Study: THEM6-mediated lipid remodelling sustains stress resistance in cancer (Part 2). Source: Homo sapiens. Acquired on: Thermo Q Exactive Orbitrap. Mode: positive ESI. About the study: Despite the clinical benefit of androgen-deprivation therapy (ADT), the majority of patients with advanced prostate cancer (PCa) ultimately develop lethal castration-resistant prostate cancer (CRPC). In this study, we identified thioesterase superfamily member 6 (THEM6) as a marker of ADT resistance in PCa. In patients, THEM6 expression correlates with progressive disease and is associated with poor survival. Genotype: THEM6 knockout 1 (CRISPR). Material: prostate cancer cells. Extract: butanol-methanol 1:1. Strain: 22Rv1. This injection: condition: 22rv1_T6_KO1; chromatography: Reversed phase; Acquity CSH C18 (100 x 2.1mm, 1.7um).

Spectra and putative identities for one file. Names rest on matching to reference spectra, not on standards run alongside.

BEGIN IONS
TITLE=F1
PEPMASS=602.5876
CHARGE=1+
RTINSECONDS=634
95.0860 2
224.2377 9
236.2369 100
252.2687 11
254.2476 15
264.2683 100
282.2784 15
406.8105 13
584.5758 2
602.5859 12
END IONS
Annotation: The ion is C40H76NO2+.
Assigned peaks: 224.2377 C15H30N+; 236.2369 C16H30N+; 252.2687 C17H34N+; 254.2476 C16H32NO+; 264.2683 C18H34N+; 282.2784 C18H36NO+; 602.5859 C40H76NO2+ (precursor)

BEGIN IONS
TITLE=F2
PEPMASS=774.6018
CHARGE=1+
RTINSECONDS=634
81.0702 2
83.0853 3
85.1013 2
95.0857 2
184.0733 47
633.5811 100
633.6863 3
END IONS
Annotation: The ion is C43H85NO8P+.
Assigned peaks: 184.0733 C5H15NO4P+; 633.5811 C41H77O4+

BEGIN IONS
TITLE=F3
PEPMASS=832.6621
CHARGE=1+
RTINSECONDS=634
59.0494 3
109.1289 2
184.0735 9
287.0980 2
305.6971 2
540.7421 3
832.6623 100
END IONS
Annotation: Unknown.

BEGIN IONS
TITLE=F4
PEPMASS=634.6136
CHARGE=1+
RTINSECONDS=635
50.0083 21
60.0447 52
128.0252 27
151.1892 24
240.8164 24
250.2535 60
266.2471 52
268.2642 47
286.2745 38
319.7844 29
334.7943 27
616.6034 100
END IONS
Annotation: [M+H]+ of Cer 41:2;O2, C41H79NO3.
Assigned peaks: 60.0447 C2H6NO+; 250.2535 C17H32N+; 266.2471 C17H32NO+; 268.2642 C17H34NO+; 286.2745 C17H36NO2+; 616.6034 C41H78NO2+

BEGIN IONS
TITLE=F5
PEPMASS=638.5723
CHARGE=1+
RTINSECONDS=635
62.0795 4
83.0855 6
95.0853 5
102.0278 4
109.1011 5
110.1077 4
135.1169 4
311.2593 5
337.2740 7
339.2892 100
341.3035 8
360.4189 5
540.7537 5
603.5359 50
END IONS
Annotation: [M+NH4]+ of DG 18:1_18:1, C39H72O5 (rule-based lipid annotation).
Assigned peaks: 83.0855 C6H11+; 95.0853 C7H11+; 109.1011 C8H13+; 135.1169 C10H15+; 311.2593 C19H35O3+; 337.2740 C21H37O3+; 339.2892 C21H39O3+; 341.3035 C21H41O3+; 603.5359 C39H71O4+

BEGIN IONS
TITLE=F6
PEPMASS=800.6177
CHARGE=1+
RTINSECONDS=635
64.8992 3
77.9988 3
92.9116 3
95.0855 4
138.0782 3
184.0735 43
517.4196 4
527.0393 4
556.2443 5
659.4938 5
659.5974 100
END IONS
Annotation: The ion is C45H87NO8P+.
Assigned peaks: 95.0855 C7H11+; 184.0735 C5H15NO4P+; 659.5974 C43H79O4+

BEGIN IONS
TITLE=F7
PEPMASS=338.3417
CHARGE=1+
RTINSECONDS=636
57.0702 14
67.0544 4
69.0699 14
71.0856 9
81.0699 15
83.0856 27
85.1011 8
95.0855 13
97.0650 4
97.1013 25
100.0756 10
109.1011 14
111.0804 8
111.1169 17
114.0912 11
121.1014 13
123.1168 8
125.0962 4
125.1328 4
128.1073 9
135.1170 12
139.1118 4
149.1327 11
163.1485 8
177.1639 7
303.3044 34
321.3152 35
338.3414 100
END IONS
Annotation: [M+H]+ of FA 22:1 amide, C22H43NO; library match, given at the level the spectrum supports.
Assigned peaks: 57.0702 C4H9+; 67.0544 C5H7+; 69.0699 C5H9+; 71.0856 C5H11+; 81.0699 C6H9+; 83.0856 C6H11+; 85.1011 C6H13+; 95.0855 C7H11+; 97.0650 C6H9O+; 97.1013 C7H13+; 100.0756 C5H10NO+; 109.1011 C8H13+; 111.0804 C7H11O+; 111.1169 C8H15+; 114.0912 C6H12NO+; 121.1014 C9H13+; 123.1168 C9H15+; 125.0962 C8H13O+; 125.1328 C9H17+; 128.1073 C7H14NO+; 135.1170 C10H15+; 139.1118 C9H15O+; 149.1327 C11H17+; 163.1485 C12H19+; 177.1639 C13H21+; 303.3044 C22H39+; 321.3152 C22H41O+; 338.3414 C22H44NO+ (precursor)

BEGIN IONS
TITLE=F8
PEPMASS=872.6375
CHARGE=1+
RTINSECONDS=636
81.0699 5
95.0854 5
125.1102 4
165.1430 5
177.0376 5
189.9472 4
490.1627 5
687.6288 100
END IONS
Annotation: Level 3: PS 42:2 | C48H90NO10P | [M+H]+.
Assigned peaks: 81.0699 C6H9+; 95.0854 C7H11+; 687.6288 C45H83O4+

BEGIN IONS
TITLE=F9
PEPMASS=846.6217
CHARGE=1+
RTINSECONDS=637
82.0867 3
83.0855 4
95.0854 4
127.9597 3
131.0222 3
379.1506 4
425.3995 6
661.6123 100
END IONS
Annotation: Fragments are those of a phosphatidylserine. Mass fits PS 40:1, C46H88NO10P, as [M+H]+.
Assigned peaks: 83.0855 C6H11+; 95.0854 C7H11+; 379.1506 C16H28O8P+; 425.3995 C27H53O3+; 661.6123 C43H81O4+

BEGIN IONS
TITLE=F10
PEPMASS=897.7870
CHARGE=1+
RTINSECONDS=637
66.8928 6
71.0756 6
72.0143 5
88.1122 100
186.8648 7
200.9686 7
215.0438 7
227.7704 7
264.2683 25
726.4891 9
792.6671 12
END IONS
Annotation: No confident match or formula.

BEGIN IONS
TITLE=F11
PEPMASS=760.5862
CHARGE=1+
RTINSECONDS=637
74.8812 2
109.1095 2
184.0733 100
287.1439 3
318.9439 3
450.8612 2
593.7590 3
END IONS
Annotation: [M+H]+ of PC 34:1, C42H82NO8P (rule-based lipid annotation).
Assigned peaks: 184.0733 C5H15NO4P+

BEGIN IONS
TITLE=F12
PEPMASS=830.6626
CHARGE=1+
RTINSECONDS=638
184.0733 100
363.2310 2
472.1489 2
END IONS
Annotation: Level 3: PC 39:1 | C47H92NO8P | [M+H]+.
Assigned peaks: 184.0733 C5H15NO4P+

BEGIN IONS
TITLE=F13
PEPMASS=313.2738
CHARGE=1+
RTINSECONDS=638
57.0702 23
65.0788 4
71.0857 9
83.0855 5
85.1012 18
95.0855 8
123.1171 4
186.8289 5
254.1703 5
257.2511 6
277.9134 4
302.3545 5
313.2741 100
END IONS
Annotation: The ion is C19H37O3+. May be an in-source fragment.
Assigned peaks: 57.0702 C4H9+; 71.0857 C5H11+; 83.0855 C6H11+; 85.1012 C6H13+; 95.0855 C7H11+; 123.1171 C9H15+; 313.2741 C19H37O3+ (precursor)

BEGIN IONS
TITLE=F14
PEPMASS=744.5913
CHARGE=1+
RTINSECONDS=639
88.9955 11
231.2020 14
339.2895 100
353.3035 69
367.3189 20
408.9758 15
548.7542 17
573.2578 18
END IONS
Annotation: The ion is C42H83NO7P+.
Assigned peaks: 339.2895 C21H39O3+; 353.3035 C22H41O3+

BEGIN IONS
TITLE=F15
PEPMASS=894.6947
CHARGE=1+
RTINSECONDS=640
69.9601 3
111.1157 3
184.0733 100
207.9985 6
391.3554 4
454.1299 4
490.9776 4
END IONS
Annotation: Fragments are those of a phosphatidylcholine. Mass fits PC 44:4, C52H96NO8P, as [M+H]+.
Assigned peaks: 184.0733 C5H15NO4P+

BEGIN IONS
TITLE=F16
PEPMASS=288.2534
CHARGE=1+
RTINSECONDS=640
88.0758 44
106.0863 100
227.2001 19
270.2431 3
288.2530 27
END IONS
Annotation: Level 2: Lauryl diethanolamide | C16H33NO3 | [M+H]+ | CCCCCCCCCCCC(=O)N(CCO)CCO Chain, branch and double-bond positions are not determined.
Assigned peaks: 88.0758 C4H10NO+; 106.0863 C4H12NO2+; 227.2001 C14H27O2+; 270.2431 C16H32NO2+; 288.2530 C16H34NO3+ (precursor)

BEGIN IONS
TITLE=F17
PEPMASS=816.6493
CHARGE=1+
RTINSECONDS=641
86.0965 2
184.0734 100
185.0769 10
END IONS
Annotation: Ion C46H91NO8P+, likely [M+H]+ of C46H90NO8P; structure open. Class: Glycerophospholipids.
Assigned peaks: 184.0734 C5H15NO4P+

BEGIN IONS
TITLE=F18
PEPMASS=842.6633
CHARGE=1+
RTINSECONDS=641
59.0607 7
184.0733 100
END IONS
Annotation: PC 40:2, C48H92NO8P, [M+H]+; phosphatidylcholine by its class-specific fragments.
Assigned peaks: 184.0733 C5H15NO4P+

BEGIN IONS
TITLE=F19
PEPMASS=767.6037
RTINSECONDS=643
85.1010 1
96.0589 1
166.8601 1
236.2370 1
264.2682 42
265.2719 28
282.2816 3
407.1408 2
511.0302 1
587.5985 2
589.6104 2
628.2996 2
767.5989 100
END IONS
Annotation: No annotation.

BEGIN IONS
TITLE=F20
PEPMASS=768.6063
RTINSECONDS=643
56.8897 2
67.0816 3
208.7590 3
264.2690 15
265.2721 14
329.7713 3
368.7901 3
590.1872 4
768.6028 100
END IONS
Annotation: No annotation.

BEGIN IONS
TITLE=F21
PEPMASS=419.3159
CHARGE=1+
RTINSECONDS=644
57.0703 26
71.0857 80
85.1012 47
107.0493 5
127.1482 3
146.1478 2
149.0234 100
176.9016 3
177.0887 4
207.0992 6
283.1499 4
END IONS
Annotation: C26H43O4+ fits the precursor and fragments; [M+H]+ of C26H42O4. Structure not assigned.
Assigned peaks: 57.0703 C4H9+; 71.0857 C5H11+; 85.1012 C6H13+; 107.0493 C7H7O+; 149.0234 C8H5O3+

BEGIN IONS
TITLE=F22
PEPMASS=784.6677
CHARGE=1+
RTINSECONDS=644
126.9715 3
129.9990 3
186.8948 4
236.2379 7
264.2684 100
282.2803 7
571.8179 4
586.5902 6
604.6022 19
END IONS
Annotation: hexosylceramide; HexCer 18:1;O2/22:0; C46H89NO8; [M+H]+.
Assigned peaks: 236.2379 C16H30N+; 264.2684 C18H34N+; 282.2803 C18H36NO+; 586.5902 C40H76NO+; 604.6022 C40H78NO2+
